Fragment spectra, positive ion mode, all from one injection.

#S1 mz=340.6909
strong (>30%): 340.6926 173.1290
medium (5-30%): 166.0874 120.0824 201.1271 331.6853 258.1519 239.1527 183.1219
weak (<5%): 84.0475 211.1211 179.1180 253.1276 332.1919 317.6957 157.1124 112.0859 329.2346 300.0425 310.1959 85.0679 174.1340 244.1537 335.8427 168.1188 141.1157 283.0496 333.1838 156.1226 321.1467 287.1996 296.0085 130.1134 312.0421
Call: Unassigned. Retention 3.5 min.

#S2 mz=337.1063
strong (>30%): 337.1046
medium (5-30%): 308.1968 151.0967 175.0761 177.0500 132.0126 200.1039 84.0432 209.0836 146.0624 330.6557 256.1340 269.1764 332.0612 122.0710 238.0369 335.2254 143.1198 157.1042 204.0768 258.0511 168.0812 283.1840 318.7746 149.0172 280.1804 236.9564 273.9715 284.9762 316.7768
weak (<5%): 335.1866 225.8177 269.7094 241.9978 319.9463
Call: Not annotated. Retention 3.6 min.

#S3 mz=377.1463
strong (>30%): 377.1462 [C17H21N4O6+ (precursor)]
medium (5-30%): 243.0890
weak (<5%): 172.0874 [C10H10N3+] 216.0765 200.0793 244.0964 359.1317 263.1538 265.0165 371.9683
Call: Formula C17H20N4O6, ion [M+H]+. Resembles Riboflavin (OC(Cn1c2nc(=O)[nH]c(=O)c-2nc2cc(C)c(C)cc21)C(O)C(O)CO) but not peak for peak; possibly an isomer. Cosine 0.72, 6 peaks. Retention 3.7 min.

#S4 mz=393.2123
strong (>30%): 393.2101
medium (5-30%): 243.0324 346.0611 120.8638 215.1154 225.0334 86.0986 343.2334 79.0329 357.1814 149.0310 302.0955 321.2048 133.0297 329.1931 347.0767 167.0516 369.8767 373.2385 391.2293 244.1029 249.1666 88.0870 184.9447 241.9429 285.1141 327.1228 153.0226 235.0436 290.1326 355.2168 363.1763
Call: No confident match or formula. Retention 3.7 min.

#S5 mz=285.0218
strong (>30%): 156.0124 [C6H6NO2S+] 285.0221 [C10H10ClN4O2S+ (precursor)]
medium (5-30%): 108.0454 [C6H6NO+] 92.0507 [C6H6N+] 157.0158
Call: [M+H]+ of C10H9ClN4O2S: Sulfachloropyridazine, Nc1ccc(S(=O)(=O)Nc2ccc(Cl)nn2)cc1, or an isomer much like it. Likely class: Benzene and substituted derivatives. Retention 3.9 min.
Ranked candidates for C10H9ClN4O2S [M+H]+: Sulfachloropyridazine, Nc1ccc(S(=O)(=O)Nc2ccc(Cl)nn2)cc1, p=0.46 | Sulfaclozine, Nc1ccc(S(=O)(=O)Nc2cncc(Cl)n2)cc1, p=0.04 | something else, p=0.50

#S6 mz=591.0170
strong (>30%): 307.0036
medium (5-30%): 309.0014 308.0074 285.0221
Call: The ion is C20H18Cl2N8NaO4S2+. Likely class: Benzene and substituted derivatives. Retention 3.9 min.

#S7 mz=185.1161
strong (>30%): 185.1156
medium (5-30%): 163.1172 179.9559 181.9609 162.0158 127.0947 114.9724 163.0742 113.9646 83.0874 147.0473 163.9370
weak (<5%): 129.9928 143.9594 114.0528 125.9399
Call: Unassigned. Retention 4.2 min.

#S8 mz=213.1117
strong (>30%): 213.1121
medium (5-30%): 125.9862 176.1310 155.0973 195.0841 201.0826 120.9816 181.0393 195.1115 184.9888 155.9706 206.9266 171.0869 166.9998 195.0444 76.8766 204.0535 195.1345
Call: Unknown. Retention 4.5 min.

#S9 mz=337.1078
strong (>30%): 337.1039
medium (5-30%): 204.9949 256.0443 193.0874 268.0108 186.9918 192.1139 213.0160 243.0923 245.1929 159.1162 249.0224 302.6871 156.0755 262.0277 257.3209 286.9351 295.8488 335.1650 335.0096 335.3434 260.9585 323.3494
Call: Unassigned. Retention 4.9 min.

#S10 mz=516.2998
strong (>30%): 126.0235 [C2H8NO3S+] 480.2776 [C26H42NO5S+] 462.2719 [C26H40NO4S+] 463.2724 [C23H43O7S+] 481.2699 227.1392
medium (5-30%): 498.2870 [C26H44NO6S+] 161.1335 [C12H17+] 510.1758 187.1478 [C14H19+] 123.1182 [C9H15+] 288.1298 [C13H22NO4S+] 479.3954 480.2333 480.3315 280.1209 338.2567 [C16H36NO6+] 339.0854 401.9530 122.1063 84.0823 [C5H10N+] 215.1897 295.7688 464.0188 98.0559 114.0903 305.9444 355.2471 478.2314 129.0205 249.3004 303.9596 348.9806 414.3490 486.0943 514.2466
Call: The ion is C26H46NO7S+. Retention 5.0 min.
Ranked candidates for C26H45NO7S [M+H]+: taurohyocholic acid, CC(CCC(=O)NCCS(=O)(=O)O)C1CCC2C3C(O)C(O)C4CC(O)CCC4(C)C3CCC12C, p=0.10 | something else, p=0.90

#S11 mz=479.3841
strong (>30%): 479.3851 [C28H51N2O4+ (precursor)]
medium (5-30%): 461.3752 [C28H49N2O3+] 462.3622 [C28H48NO4+]
weak (<5%): 443.3655 [C28H47N2O2+] 444.3505 [C28H46NO3+] 426.3483 463.3626 425.3528 [C28H45N2O+] 337.2528 [C19H33N2O3+] 126.0252 173.1357 159.1174 [C12H15+] 445.3547 227.1757 [C12H23N2O2+] 145.1024 [C11H13+] 431.2277 462.4613 162.1375 427.3625 430.6542 433.7802 356.2804 [C20H38NO4+] 381.0607 312.9419 399.9961 145.0681 161.1339 [C12H17+] 404.9691 171.1226 175.1097 [C7H15N2O3+] 408.3280 [C28H42NO+] 425.2853 389.0908 181.1030 [C14H13+] 209.1235 223.8784
Call: Likely formula C28H50N2O4 ([M+H]+, ion C28H51N2O4+). Retention 5.0 min.
Ranked candidates for C28H50N2O4 [M+H]+: CC(CCC(=O)NCCCCN)C1CCC2C3C(O)C(O)C4CC(O)CCC4(C)C3CCC12C (in silico), p=0.18 | something else, p=0.82

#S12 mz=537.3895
strong (>30%): 537.3951 [C30H53N2O6+ (precursor)]
medium (5-30%): 483.3595 [C30H47N2O3+] 501.3745 [C30H49N2O4+] 484.3674 [C27H50NO6+] 147.1145 [C6H15N2O2+] 520.3874 237.1672 420.3272 [C29H42NO+] 337.2475 227.1782 [C12H23N2O2+] 319.2465 519.3630 130.0829 502.3690 213.1677 229.1580 [C16H21O+] 522.3800
weak (<5%): 235.0918 [C8H15N2O6+] 133.9688 485.3629 171.1195 199.1562 338.2522 438.3193 438.3463 413.9131 446.6961 350.9957 433.7625 119.0828 [C4H11N2O2+] 299.1223 374.0557 386.1982 328.0862 535.5915 469.6583
Call: Likely formula C30H52N2O6 ([M+H]+, ion C30H53N2O6+). Likely class: Steroids and steroid derivatives. Retention 5.5 min.
Ranked candidates for C30H52N2O6 [M+H]+: Lys-CA, CC(CCC(=O)NC(CCCCN)C(=O)O)C1CCC2C3C(O)CC4CC(O)CCC4(C)C3CC(O)C12C, p=0.30 | something else, p=0.70

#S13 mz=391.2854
strong (>30%): 373.2731 [C24H37O3+] 391.2854 [C24H39O4+ (precursor)] 355.2641 [C24H35O2+] 374.2760
medium (5-30%): 337.2548 [C24H33O+] 147.1183 [C11H15+] 356.2672 159.1155 177.1250 133.1042 145.1018 [C11H13+] 389.2594 354.2640 135.1130 375.2830 161.1339 [C12H17+] 185.1335 [C14H17+] 389.2860 195.1330 209.1400 175.1453 250.1750 173.0952 335.2336 123.1236 131.0871 [C10H11+] 241.1848
weak (<5%): 231.1920 343.2697 245.1416 256.2167 371.2694 95.0911 183.1179 [C14H15+] 235.1511 174.1360
Call: The ion is C24H39O4+. Likely class: Steroids and steroid derivatives. Retention 6.2 min.

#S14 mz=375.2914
strong (>30%): 357.2781 [C24H37O2+]
medium (5-30%): 147.1177 [C11H15+] 357.2417 243.2050 135.1154 235.1628 95.0181 257.1408 358.2851 161.1293 322.9870 83.0882 239.1801 131.0057 203.1786 [C15H23+] 301.2063 373.2141 257.1919 [C18H25O+] 331.2145 159.1094 229.0847 355.2668 112.9253 121.0858 [C5H13O3+] 163.1504 189.1619 332.0999 355.3073 146.9980 217.0816 260.1820 290.1859 145.1086 149.1318 [C11H17+] 222.1879 321.2459 [C20H33O3+]
Call: The ion is C24H39O3+. Retention 6.7 min.

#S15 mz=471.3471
strong (>30%): 453.3364 [C30H45O3+] 471.3465 [C30H47O4+ (precursor)] 159.1178 [C12H15+] 203.1847 163.1478 [C12H19+] 147.1196 121.1013 [C9H13+]
medium (5-30%): 175.1483 [C13H19+] 123.1170 [C9H15+] 255.2061 305.2118 [C19H29O3+] 425.3488 109.1018 [C8H13+] 435.3306 [C30H43O2+] 135.1179 [C10H15+] 171.1229 95.0859 [C7H11+] 205.1565 149.1263 177.1705 424.2226 233.1606 407.3256 435.2070 128.0596 221.1958 161.1334 [C12H17+] 427.4683 405.2132 145.0213 441.3054 [C28H41O4+] 411.3154 442.3430 204.1945 454.3395 82.9875
Call: The ion is C30H47O4+. Retention 7.0 min.

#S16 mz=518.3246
strong (>30%): 518.3240 [C26H49NO7P+ (precursor)] 184.0748 [C5H15NO4P+]
medium (5-30%): 104.1081 [C5H14NO+]
weak (<5%): 124.9998 [C2H6O4P+] 500.3124 [C26H47NO6P+] 516.3015 185.0797
Call: Fragments are those of a lysophosphatidylcholine. Mass fits LPC 18:3, C26H48NO7P, as [M+H]+. Retention 7.6 min.

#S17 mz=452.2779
strong (>30%): 311.2580 [C19H35O3+] 452.2790 [C21H43NO7P+ (precursor)] 312.2620
medium (5-30%): 434.2647 280.2614 142.0275 [C2H9NO4P+] 135.1157
weak (<5%): 155.0114 [C3H8O5P+] 391.2293 [C19H36O6P+]
Call: [M+H]+ of LPE 16:1, C21H42NO7P (rule-based lipid annotation). Double-bond position and branching are not determined. Retention 7.6 min.

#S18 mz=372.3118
strong (>30%): 372.3128 [C21H42NO4+ (precursor)]
medium (5-30%): 85.0290 [C4H5O2+]
weak (<5%): 313.2359 211.2074 [C14H27O+] 357.2528 146.0956 268.1200 360.0497 179.9534 171.0474 293.2544 212.2041 144.1087 262.0406 356.2396 111.0433 [C6H7O2+] 206.1331 322.1306 323.0058 297.1868 366.0968 119.1145 258.9737 284.0731 280.9859 302.1633 369.2009
Call: The ion is C21H42NO4+. Likely class: Fatty Acyls. Retention 7.8 min.

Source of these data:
Organism or sample type: Mus musculus
Acquired on: Bruker impact HD (Q-TOF)
Material: colon
Time: embryonic day 17.5
Data set: Maternal and fetal metabolites during MIA (mouse) Streptomycin/control E17.5
Tags: microbiome, fetomaternal, pregnancy, antibiotics
Accession: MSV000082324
